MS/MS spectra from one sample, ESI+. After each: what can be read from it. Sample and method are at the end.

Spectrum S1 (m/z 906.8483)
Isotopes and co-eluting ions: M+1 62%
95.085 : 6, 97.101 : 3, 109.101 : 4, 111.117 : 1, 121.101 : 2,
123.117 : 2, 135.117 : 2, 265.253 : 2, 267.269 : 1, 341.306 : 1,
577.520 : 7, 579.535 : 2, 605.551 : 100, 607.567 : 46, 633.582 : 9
triacylglycerol; TG 54:1; C57H108O6; [M+NH4]+. tR 13.8 min. CE 35.
Peak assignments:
  95.085 C7H11+
  577.520 C37H69O4+
  605.551 C39H73O4+
  607.567 C39H75O4+
  633.582 C41H77O4+

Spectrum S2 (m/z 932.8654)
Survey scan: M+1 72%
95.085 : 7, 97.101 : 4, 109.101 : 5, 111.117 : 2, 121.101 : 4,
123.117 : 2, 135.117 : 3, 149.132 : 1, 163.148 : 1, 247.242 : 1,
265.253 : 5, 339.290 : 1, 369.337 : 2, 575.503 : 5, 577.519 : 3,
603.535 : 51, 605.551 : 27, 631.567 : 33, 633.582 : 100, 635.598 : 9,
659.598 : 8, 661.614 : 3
[M+NH4]+ of TG 56:2, C59H110O6 (rule-based lipid annotation). tR 13.9 min. CE 35.
Peak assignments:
  95.085 C7H11+
  109.101 C8H13+
  265.253 C18H33O+
  575.503 C37H67O4+
  603.535 C39H71O4+
  605.551 C39H73O4+
  631.567 C41H75O4+
  633.582 C41H77O4+
  635.598 C41H79O4+
  659.598 C43H79O4+

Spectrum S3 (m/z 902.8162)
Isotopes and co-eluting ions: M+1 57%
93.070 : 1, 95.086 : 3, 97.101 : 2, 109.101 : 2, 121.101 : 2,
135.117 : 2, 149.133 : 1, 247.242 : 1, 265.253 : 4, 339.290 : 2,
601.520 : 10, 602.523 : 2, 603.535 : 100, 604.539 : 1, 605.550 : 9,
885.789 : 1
Level 3: TG 54:3 | C57H104O6 | [M+NH4]+. tR 14.0 min. CE 35.
Peak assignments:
  601.520 C39H69O4+
  603.535 C39H71O4+
  605.550 C39H73O4+

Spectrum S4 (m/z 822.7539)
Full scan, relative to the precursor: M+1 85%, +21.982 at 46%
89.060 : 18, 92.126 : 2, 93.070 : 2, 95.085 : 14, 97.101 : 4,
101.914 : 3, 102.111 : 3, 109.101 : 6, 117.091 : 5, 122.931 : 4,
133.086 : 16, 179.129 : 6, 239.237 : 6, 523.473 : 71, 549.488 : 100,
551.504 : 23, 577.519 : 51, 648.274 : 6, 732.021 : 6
Level 3: TG 48:1 | C51H96O6 | [M+NH4]+. Only the total of carbons and double bonds is known. tR 14.0 min. CE 35.
Peak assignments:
  95.085 C7H11+
  109.101 C8H13+
  117.091 C6H13O2+
  239.237 C16H31O+
  523.473 C33H63O4+
  549.488 C35H65O4+
  551.504 C35H67O4+
  577.519 C37H69O4+

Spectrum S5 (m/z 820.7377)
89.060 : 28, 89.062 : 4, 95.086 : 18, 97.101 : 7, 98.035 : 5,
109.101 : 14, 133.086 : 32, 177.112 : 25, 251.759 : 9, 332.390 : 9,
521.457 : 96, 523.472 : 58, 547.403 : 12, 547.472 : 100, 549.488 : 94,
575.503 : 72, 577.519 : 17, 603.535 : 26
[M+NH4]+ of TG 48:2, C51H94O6 (rule-based lipid annotation). tR 14.1 min. CE 35.
Peak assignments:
  95.086 C7H11+
  97.101 C7H13+
  109.101 C8H13+
  521.457 C33H61O4+
  523.472 C33H63O4+
  547.472 C35H63O4+
  549.488 C35H65O4+
  575.503 C37H67O4+
  577.519 C37H69O4+
  603.535 C39H71O4+

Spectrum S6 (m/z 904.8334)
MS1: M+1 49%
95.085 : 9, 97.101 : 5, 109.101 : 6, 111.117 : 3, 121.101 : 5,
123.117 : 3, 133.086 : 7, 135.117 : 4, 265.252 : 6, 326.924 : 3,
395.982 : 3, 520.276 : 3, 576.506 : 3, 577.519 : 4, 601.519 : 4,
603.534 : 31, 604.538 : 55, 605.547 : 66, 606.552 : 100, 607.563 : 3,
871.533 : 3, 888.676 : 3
[M+NH4]+ of TG 54:2, C57H106O6 (rule-based lipid annotation). tR 14.1 min. CE 35.
Peak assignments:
  95.085 C7H11+
  97.101 C7H13+
  109.101 C8H13+
  121.101 C9H13+
  265.252 C18H33O+
  577.519 C37H69O4+
  603.534 C39H71O4+

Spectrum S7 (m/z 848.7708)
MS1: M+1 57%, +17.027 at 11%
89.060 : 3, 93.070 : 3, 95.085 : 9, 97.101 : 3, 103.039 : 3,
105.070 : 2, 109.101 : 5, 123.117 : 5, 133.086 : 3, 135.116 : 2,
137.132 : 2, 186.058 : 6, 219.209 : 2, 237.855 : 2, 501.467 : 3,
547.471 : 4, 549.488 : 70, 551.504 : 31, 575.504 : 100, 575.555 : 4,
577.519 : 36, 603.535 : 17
Lipid: TG 50:2 (C53H98O6, [M+NH4]+). tR 14.1 min. CE 35.
Peak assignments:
  95.085 C7H11+
  109.101 C8H13+
  123.117 C9H15+
  549.488 C35H65O4+
  551.504 C35H67O4+
  575.504 C37H67O4+
  577.519 C37H69O4+
  603.535 C39H71O4+

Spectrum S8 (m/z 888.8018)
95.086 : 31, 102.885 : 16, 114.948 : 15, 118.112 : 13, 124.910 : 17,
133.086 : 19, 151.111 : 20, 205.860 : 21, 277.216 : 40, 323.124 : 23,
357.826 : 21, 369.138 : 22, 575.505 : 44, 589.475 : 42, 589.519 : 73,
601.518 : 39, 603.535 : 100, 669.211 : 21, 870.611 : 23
Level 3: TG 53:3 | C56H102O6 | [M+NH4]+. Only the total of carbons and double bonds is known. tR 14.1 min. CE 35.
Peak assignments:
  95.086 C7H11+
  151.111 C10H15O+
  277.216 C18H29O2+
  575.505 C37H67O4+
  589.519 C38H69O4+
  601.518 C39H69O4+
  603.535 C39H71O4+

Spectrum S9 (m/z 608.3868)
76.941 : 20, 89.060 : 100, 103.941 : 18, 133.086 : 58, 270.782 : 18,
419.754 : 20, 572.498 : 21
Best structure, with high confidence: HO-PEG13-OH, OCCOCCOCCOCCOCCOCCOCCOCCOCCOCCOCCOCCOCCO (C26H54O14, [M+NH4]+). tR 14.2 min. CE 35.
Peak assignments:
  89.060 C4H9O2+ (*CCOCCO)
  133.086 C6H13O3+ (*CCOCCOCCO)
Structure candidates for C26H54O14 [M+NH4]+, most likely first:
  0.90 HO-PEG13-OH, OCCOCCOCCOCCOCCOCCOCCOCCOCCOCCOCCOCCOCCO
  0.10 other

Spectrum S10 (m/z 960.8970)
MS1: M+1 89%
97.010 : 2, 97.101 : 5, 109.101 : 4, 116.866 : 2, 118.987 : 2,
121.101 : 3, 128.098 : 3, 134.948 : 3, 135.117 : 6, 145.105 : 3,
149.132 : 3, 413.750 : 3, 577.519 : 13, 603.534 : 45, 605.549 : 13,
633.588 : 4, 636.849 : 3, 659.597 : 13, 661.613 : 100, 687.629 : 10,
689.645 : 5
Lipid: TG 58:2 (C61H114O6, [M+NH4]+). tR 14.3 min. CE 35.
Peak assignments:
  97.101 C7H13+
  109.101 C8H13+
  135.117 C10H15+
  577.519 C37H69O4+
  603.534 C39H71O4+
  605.549 C39H73O4+
  659.597 C43H79O4+
  661.613 C43H81O4+
  687.629 C45H83O4+
  689.645 C45H85O4+

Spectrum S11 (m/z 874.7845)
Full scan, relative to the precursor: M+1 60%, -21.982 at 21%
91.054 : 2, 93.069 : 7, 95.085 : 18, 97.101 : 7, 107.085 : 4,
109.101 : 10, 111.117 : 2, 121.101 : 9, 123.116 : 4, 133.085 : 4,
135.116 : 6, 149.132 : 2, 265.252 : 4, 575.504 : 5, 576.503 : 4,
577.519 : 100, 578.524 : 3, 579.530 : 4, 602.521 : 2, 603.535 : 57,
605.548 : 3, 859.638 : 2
Lipid: TG 52:3 (C55H100O6, [M+NH4]+). tR 14.6 min. CE 35.
Peak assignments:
  93.069 C7H9+
  95.085 C7H11+
  97.101 C7H13+
  107.085 C8H11+
  109.101 C8H13+
  121.101 C9H13+
  135.116 C10H15+
  265.252 C18H33O+
  575.504 C37H67O4+
  577.519 C37H69O4+
  603.535 C39H71O4+

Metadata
Sample origin: Homo sapiens
Instrument: Obitrap ID-X Tribrid
Clinical group: deceased body donor
Decomposition stage: Fresh
Material: tibial bone
Time: 2-10 days (fresh, pre-placement)
Method: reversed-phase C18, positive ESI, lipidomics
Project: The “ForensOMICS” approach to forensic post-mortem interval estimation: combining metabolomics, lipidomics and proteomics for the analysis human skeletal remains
